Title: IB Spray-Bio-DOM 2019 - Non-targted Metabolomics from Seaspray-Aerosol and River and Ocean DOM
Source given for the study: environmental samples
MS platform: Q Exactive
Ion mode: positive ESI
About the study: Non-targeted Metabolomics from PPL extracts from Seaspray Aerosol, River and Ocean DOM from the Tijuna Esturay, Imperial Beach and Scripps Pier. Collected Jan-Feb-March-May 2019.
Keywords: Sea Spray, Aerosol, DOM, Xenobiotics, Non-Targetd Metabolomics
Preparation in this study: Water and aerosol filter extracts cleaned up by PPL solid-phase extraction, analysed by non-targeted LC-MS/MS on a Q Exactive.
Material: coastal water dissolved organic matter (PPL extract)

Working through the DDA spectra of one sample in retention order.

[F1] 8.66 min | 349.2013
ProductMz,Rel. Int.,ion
93.0701,0.46,C7H9+
95.0856,0.73,C7H11+
105.0700,0.63,C8H9+
107.0856,0.66,C8H11+
109.0650,0.50,
109.1013,0.49,C8H13+
119.0856,0.64,C9H11+
121.1014,0.48,C9H13+
131.0857,0.58,C10H11+
133.1014,0.57,
135.0806,0.47,
143.0859,0.46,C11H11+
145.1015,0.70,
149.0962,0.44,C10H13O+
157.1014,0.80,C12H13+
159.1170,0.80,C12H15+
161.0965,0.48,
169.1011,0.51,C13H13+
171.1171,0.53,C13H15+
173.1327,0.47,C13H17+
183.1168,0.49,C14H15+
187.1121,0.56,C13H15O+
271.1678,0.53,
285.1854,0.91,C19H25O2+ (loss of CH2O2 + H2O)
303.1956,0.48,C19H27O3+ (loss of CH2O2)
313.1802,0.57,
331.1907,0.86,C20H27O4+ (loss of H2O)
349.2041,1.00,C20H29O5+ (precursor)
Call: Level 3: related to the [M+H-H2O]+ ion of 7-hydroxy-1,4a-dimethyl-9-oxo-7-propan-2-yl-2,3,4,4b,5,6,10,10a-octahydrophenanthrene-1-carboxylic acid, CC(C)C1(O)C=C2C(=O)CC3C(C)(C(=O)O)CCCC3(C)C2CC1, with +O2 (+31.9898 Da). Ion formula C20H29O5+. The scaffold is a hypothesis.

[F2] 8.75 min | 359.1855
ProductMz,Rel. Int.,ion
81.0699,0.20,C6H9+
91.0543,0.16,C7H7+
93.0701,0.20,C7H9+
95.0493,0.15,C6H7O+
95.0856,0.28,C7H11+
105.0698,0.24,C8H9+
107.0856,0.21,C8H11+
109.1013,0.17,C8H13+
119.0854,0.26,C9H11+
121.1017,0.18,C9H13+
131.0858,0.23,C10H11+
133.1013,0.19,
135.0804,0.24,
143.0859,0.16,C11H11+
145.1011,0.23,
147.1172,0.15,C11H15+
157.1010,0.20,C12H13+
159.1171,0.19,C12H15+
161.0963,0.16,
171.1168,0.17,C13H15+
173.0957,0.20,C12H13O+
185.1331,0.16,C14H17+
281.1525,0.17,
299.1647,0.15,C19H23O3+ (loss of C2H4O2)
323.2015,0.18,
341.1743,0.17,C21H25O4+ (loss of H2O)
341.2123,0.17,
359.1838,1.00,C21H27O5+ (precursor)
Call: Composition C21H27O5+; not identified further.

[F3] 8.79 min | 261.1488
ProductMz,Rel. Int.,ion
95.0856,0.12,C7H11+
105.0699,0.15,C8H9+
119.0856,0.17,C9H11+
131.0857,0.17,C10H11+
133.1013,0.12,
135.0808,0.10,
143.0858,0.10,C11H11+
145.1015,0.26,
149.0965,0.10,C10H13O+
157.1016,0.15,C12H13+
159.0809,0.19,C11H11O+
159.1171,0.25,C12H15+
173.0964,0.19,C12H13O+ (loss of C4H8O2)
173.1325,0.25,C13H17+ (loss of C3H4O3)
177.0911,0.16,C11H13O2+ (loss of C5H8O)
183.1167,0.14,C14H15+ (loss of C2H6O3)
187.0761,0.11,C12H11O2+ (loss of C4H10O)
187.1120,0.49,C13H15O+ (loss of C3H6O2)
187.1477,0.11,C14H19+ (loss of C2H2O3)
197.1325,0.10,C15H17+ (loss of CH2O2 + H2O)
201.0906,0.18,C13H13O2+ (loss of C3H8O)
201.1276,0.34,C14H17O+ (loss of C2H4O2)
215.1434,0.21,C15H19O+ (loss of CH2O2)
229.0863,0.10,
229.1215,0.12,
243.1022,0.15,
243.1383,0.30,C16H19O2+ (loss of H2O)
261.1490,1.00,C16H21O3+ (precursor)
Call: Composition C16H21O3+; not identified further.

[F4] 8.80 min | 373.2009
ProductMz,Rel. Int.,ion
81.0702,0.21,C6H9+
91.0544,0.19,C7H7+
95.0492,0.21,C6H7O+
95.0856,0.28,C7H11+
105.0700,0.25,C8H9+
107.0857,0.42,C8H11+
109.0650,0.25,C7H9O+
109.1013,0.19,C8H13+
119.0858,0.39,C9H11+
121.0649,0.22,C8H9O+
121.1015,0.23,C9H13+
131.0859,0.23,C10H11+
133.1013,0.30,
135.0806,0.20,
143.0855,0.23,C11H11+
145.1014,0.26,
157.1012,0.29,C12H13+
159.1173,0.24,C12H15+
161.0964,0.26,
173.0966,0.22,C12H13O+
183.1171,0.21,C14H15+
189.0914,0.19,C12H13O2+
195.1171,0.20,C15H15+
197.1328,0.19,C15H17+
327.1956,0.20,C21H27O3+ (loss of CH2O2)
337.1794,0.20,C22H25O3+ (loss of 2 H2O)
355.1910,0.40,C22H27O4+ (loss of H2O)
373.2010,1.00,C22H29O5+ (precursor)
Call: Composition C22H29O5+; not identified further.

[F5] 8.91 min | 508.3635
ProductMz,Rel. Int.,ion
83.0499,0.08,C5H7O+
91.0544,0.08,C7H7+
95.0856,0.10,C7H11+
105.0700,0.13,C8H9+
107.0857,0.08,C8H11+
109.0650,0.09,C7H9O+
109.1014,0.11,C8H13+
119.0861,0.10,C9H11+
121.0650,0.08,C8H9O+
121.1010,0.10,C9H13+
131.0861,0.08,C10H11+
133.1011,0.07,
135.0809,0.07,
135.1166,0.08,C10H15+
137.0955,0.06,C9H13O+
143.0865,0.07,C11H11+
147.1174,0.07,C11H15+
149.0962,0.08,C10H13O+
159.0807,0.07,C11H11O+
159.1169,0.07,C12H15+
161.0968,0.07,
161.1327,0.07,C12H17+
163.0759,0.06,C10H11O2+
171.1176,0.07,C13H15+
189.0912,0.06,C12H13O2+
195.1170,0.06,C15H15+
269.1206,0.07,
508.3644,1.00,C29H50NO6+ (precursor)
Call: Tentative composition C29H50NO6+.

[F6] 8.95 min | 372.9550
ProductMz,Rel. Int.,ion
119.0858,0.05,C9H11+
158.1178,0.05,
159.1172,0.04,C12H15+
220.9838,0.56,C10H8BrN+•
238.2171,0.06,
270.2434,0.19,
299.9021,1.00,C10H8Br2N+ (loss of C3H7NO)
328.2479,0.04,
355.1913,0.05,
372.9563,0.04,C13H15Br2N2O+ (precursor)
Call: C13H15Br2N2O+; most likely C13H14Br2N2O as [M+H]+. No structure assigned. Likely class: Indoles and derivatives.

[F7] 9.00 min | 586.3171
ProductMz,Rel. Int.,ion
85.0644,0.03,C5H9O+
93.0700,0.04,C7H9+
95.0493,0.04,C6H7O+
97.0652,0.04,C6H9O+
103.0753,0.06,C5H11O2+
105.0701,0.04,C8H9+
107.0492,0.28,C7H7O+
107.0860,0.03,C8H11+
109.0650,0.05,C7H9O+
109.1017,0.04,C8H13+
119.0860,0.04,C9H11+
123.0801,0.05,C8H11O+
130.0868,0.03,C6H12NO2+
131.0704,0.38,C6H11O3+
133.0650,0.04,C9H9O+
135.0805,0.58,
143.0862,0.04,C11H11+
149.0962,0.03,C10H13O+
169.0876,0.04,
187.1137,0.03,
267.1383,0.12,C18H19O2+
358.2043,0.06,
371.7631,0.03,
586.3182,1.00,C36H44NO6+ (precursor)
Call: Composition C36H44NO6+; not identified further. Likely class: Benzene and substituted derivatives.

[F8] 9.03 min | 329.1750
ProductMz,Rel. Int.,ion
81.0701,0.14,C6H9+
93.0700,0.14,C7H9+
95.0856,0.16,C7H11+
105.0702,0.19,C8H9+
107.0858,0.22,C8H11+
109.0649,0.16,C7H9O+
119.0856,0.12,C9H11+
121.1013,0.13,C9H13+
145.1016,0.20,
157.1013,0.20,C12H13+
158.1178,0.24,
159.0806,0.13,C11H11O+
159.1193,0.24,
169.1011,0.15,C13H13+
173.0967,0.13,C12H13O+
183.1173,0.13,C14H15+
187.1114,0.14,C13H15O+
195.1176,0.14,C15H15+
209.1325,0.12,C16H17+
223.1486,0.15,C17H19+
227.1073,0.12,C15H15O2+
265.1599,0.15,C19H21O+ (loss of CH2O2 + H2O)
269.1540,0.14,C18H21O2+ (loss of C2H4O2)
283.1703,0.25,C19H23O2+ (loss of CH2O2)
297.1490,0.12,C19H21O3+ (loss of CH4O)
311.1641,0.25,C20H23O3+ (loss of H2O)
311.2023,0.22,
329.1740,1.00,C20H25O4+ (precursor)
Call: Composition C20H25O4+; not identified further.

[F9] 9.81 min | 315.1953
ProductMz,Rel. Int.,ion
81.0700,0.21,C6H9+
93.0699,0.29,C7H9+
95.0491,0.19,
95.0856,0.25,C7H11+
105.0699,0.23,C8H9+
107.0854,0.31,C8H11+
109.1011,0.22,C8H13+
119.0855,0.25,C9H11+
121.1013,0.25,C9H13+
131.0857,0.20,C10H11+
133.1014,0.22,
145.1013,0.22,
149.0965,0.20,C10H13O+
157.1013,0.24,C12H13+
159.1168,0.26,C12H15+
169.1010,0.19,C13H13+
171.1168,0.21,C13H15+
173.0962,0.18,C12H13O+
187.1116,0.22,C13H15O+
195.1174,0.26,C15H15+
213.1276,0.22,C15H17O+
237.1643,0.18,
241.1223,0.17,
255.1382,0.24,
269.1902,0.41,C19H25O+ (loss of CH2O2)
297.1494,0.30,
297.1852,0.62,C20H25O2+ (loss of H2O)
315.1957,1.00,C20H27O3+ (precursor)
Call: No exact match. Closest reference: 7-hydroxy-1,4a-dimethyl-9-oxo-7-propan-2-yl-2,3,4,4b,5,6,10,10a-octahydrophenanthrene-1-carboxylic acid, CC(C)C1(O)C=C2C(=O)CC3C(C)(C(=O)O)CCCC3(C)C2CC1 ([M+H-H2O]+ 317.2111), shifted by -2.0157 (-H2). Ion formula C20H27O3+. The formula is firmer than the structure.

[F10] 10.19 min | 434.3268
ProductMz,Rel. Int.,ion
81.0702,0.06,C6H9+
93.0701,0.07,C7H9+
95.0857,0.07,C7H11+
107.0857,0.05,C8H11+
112.1122,1.00,C7H14N+
119.0858,0.04,C9H11+
121.1015,0.05,C9H13+
133.1013,0.06,
157.1020,0.04,C12H13+
416.3168,0.22,C26H42NO3+ (loss of H2O)
434.3272,0.46,C26H44NO4+ (precursor)
Call: Composition C26H44NO4+; not identified further.

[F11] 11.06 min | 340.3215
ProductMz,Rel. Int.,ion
81.0701,0.37,C6H9+
83.0858,0.36,C6H11+
93.0699,0.06,C7H9+
95.0856,0.38,C7H11+
97.1013,0.43,C7H13+
105.0698,0.07,C8H9+
107.0853,0.08,C8H11+
109.1012,0.16,C8H13+
111.1167,0.23,C8H15+
119.0855,0.09,C9H11+
121.1015,0.07,C9H13+
123.1171,0.10,C9H15+
125.1325,0.08,C9H17+
127.1122,0.07,C8H15O+
133.1013,0.09,
147.1169,0.12,C11H15+
155.1432,1.00,C10H19O+
161.1333,0.10,C12H17+
175.1487,0.09,C13H19+
184.2063,0.08,C12H26N+
186.2219,0.30,C12H28N+
200.2002,0.08,C12H26NO+
205.1957,0.07,
212.2372,0.07,C14H30N+
287.2742,0.08,C21H35+ (loss of 2 H2O + NH3)
305.2833,0.14,C21H37O+ (loss of H2O + NH3)
322.2806,0.09,
340.3242,0.07,C21H42NO2+ (precursor)
Call: Formula only (level 4): C21H41NO2, [M+H]+.

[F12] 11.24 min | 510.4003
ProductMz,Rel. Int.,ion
83.0859,0.08,C6H11+
85.1013,0.34,C6H13+
87.0443,0.31,C4H7O2+
89.0599,1.00,C4H9O2+
95.0858,0.08,C7H11+
97.1014,0.09,C7H13+
99.1173,0.06,C7H15+
103.0391,0.74,C4H7O3+
103.0754,0.23,C5H11O2+
105.0702,0.04,C8H9+
107.0855,0.06,C8H11+
109.1013,0.07,C8H13+
111.1172,0.06,C8H15+
117.0547,0.82,C5H9O3+
121.1011,0.06,C9H13+
131.0703,0.11,C6H11O3+
131.1062,0.07,C7H15O2+
133.0860,0.30,
147.1020,0.09,C7H15O3+
149.0947,0.04,
161.0809,0.04,C7H13O4+
163.0965,0.04,C7H15O4+
177.1128,0.06,C8H17O4+
311.1713,0.05,C13H27O8+
437.3360,0.05,
Call: C26H56NO8+; most likely C26H52O8 as [M+NH4]+. No structure assigned. Likely class: Carboxylic acids and derivatives.
Ranked candidates for C26H52O8 [M+NH4]+: 0.52 CCCCCCCCCCCCCOCCOCCOCCOCCOCCOCC(=O)OC | 0.48 something else

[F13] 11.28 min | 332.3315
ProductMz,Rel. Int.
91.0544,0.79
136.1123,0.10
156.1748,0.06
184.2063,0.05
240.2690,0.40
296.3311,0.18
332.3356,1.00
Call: Not annotated.

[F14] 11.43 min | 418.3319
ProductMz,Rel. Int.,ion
81.0702,0.18,C6H9+
83.0860,0.10,C6H11+
93.0701,0.08,C7H9+
95.0856,0.18,C7H11+
107.0859,0.11,C8H11+
109.1012,0.20,C8H13+
119.0858,0.13,C9H11+
121.1014,0.11,C9H13+
133.1016,0.16,
145.1014,0.12,
147.1171,0.11,C11H15+
149.0965,0.13,C10H13O+
159.0796,0.09,C11H11O+
159.1173,0.11,C12H15+
173.1330,0.08,C13H17+
175.1118,0.08,C12H15O+
177.0911,0.10,C11H13O2+
187.1476,0.08,C14H19+
289.2527,0.10,C20H33O+
317.2469,0.17,C21H33O2+
327.2312,0.27,
345.2438,0.61,C22H33O3+ (loss of C4H11N)
345.3158,0.17,C24H41O+ (loss of C2H3NO2)
355.3003,0.40,C25H39O+ (loss of CH5NO2)
373.3106,0.73,C25H41O2+ (loss of CH3NO)
383.2959,0.16,C26H39O2+ (loss of H2O + NH3)
401.3056,1.00,C26H41O3+ (loss of NH3)
418.3344,0.34,C26H44NO3+ (precursor)
Call: Composition C26H44NO3+; not identified further.

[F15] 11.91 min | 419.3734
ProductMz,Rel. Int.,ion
81.0700,0.05,C6H9+
83.0856,0.05,C6H11+
85.1012,0.14,C6H13+
89.0598,1.00,
133.0860,0.30,
151.0968,0.06,C6H15O4+
195.1231,0.11,C8H19O5+
Call: Composition C24H51O5+; not identified further. Likely class: Organooxygen compounds.

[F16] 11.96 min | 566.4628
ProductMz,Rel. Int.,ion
89.0598,0.80,
95.0855,0.05,C7H11+
133.0860,0.65,
177.1122,0.07,
239.1493,0.63,C10H23O6+
282.2772,0.09,
283.2830,0.12,
310.3106,0.07,C20H40NO+
311.2939,1.00,C20H39O2+
Call: C30H64NO8+; most likely C30H60O8 as [M+NH4]+. No structure assigned. Likely class: Fatty Acyls.
Ranked candidates for C30H60O8 [M+NH4]+: 0.26 CCCCCCCCCCCCCCCCCC(=O)OCCOCCOCCOCCOCCOCCO | 0.05 CCCCCCCCCCCCCCCCC(CCOCCOCCOCCOCCOCCO)C(=O)O | 0.69 something else

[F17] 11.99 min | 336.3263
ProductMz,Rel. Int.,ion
79.0544,0.16,C6H7+
81.0701,0.85,C6H9+
83.0857,0.46,C6H11+
85.1015,0.12,C6H13+
91.0543,0.14,C7H7+
93.0701,0.19,C7H9+
95.0856,1.00,C7H11+
97.0648,0.18,C6H9O+
97.1012,0.43,C7H13+
100.0757,0.10,C5H10NO+
105.0701,0.18,C8H9+
107.0855,0.21,C8H11+
109.1013,0.69,C8H13+
111.1169,0.14,C8H15+
114.0913,0.14,C6H12NO+
119.0856,0.24,C9H11+
121.1012,0.33,C9H13+
123.1168,0.32,C9H15+
133.1012,0.29,
135.1170,0.26,C10H15+
137.1326,0.11,C10H17+
147.1171,0.20,C11H15+
149.1328,0.16,C11H17+
161.1328,0.18,C12H17+
175.1487,0.14,C13H19+
301.2896,0.40,C22H37+ (loss of H2O + NH3)
319.3008,0.48,C22H39O+ (loss of NH3)
336.3268,0.20,C22H42NO+ (precursor)
Call: Composition C22H42NO+; not identified further.

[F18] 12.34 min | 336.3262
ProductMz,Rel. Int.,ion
79.0546,0.16,C6H7+
81.0701,0.84,C6H9+
83.0857,0.39,C6H11+
91.0544,0.16,C7H7+
93.0700,0.23,C7H9+
95.0856,1.00,C7H11+
97.0650,0.13,C6H9O+
97.1012,0.35,C7H13+
105.0699,0.15,C8H9+
107.0856,0.25,C8H11+
109.1013,0.56,C8H13+
111.0805,0.09,C7H11O+
111.1168,0.13,C8H15+
114.0914,0.09,C6H12NO+
119.0856,0.21,C9H11+
121.1013,0.32,C9H13+
123.1170,0.30,C9H15+
133.1014,0.25,
135.1170,0.28,C10H15+
137.1324,0.10,C10H17+
147.1169,0.23,C11H15+
149.1326,0.14,C11H17+
161.1325,0.21,C12H17+
163.1482,0.09,C12H19+
175.1484,0.15,C13H19+
301.2889,0.37,C22H37+ (loss of H2O + NH3)
319.2999,0.49,C22H39O+ (loss of NH3)
336.3262,0.11,C22H42NO+ (precursor)
Call: Composition C22H42NO+; not identified further.
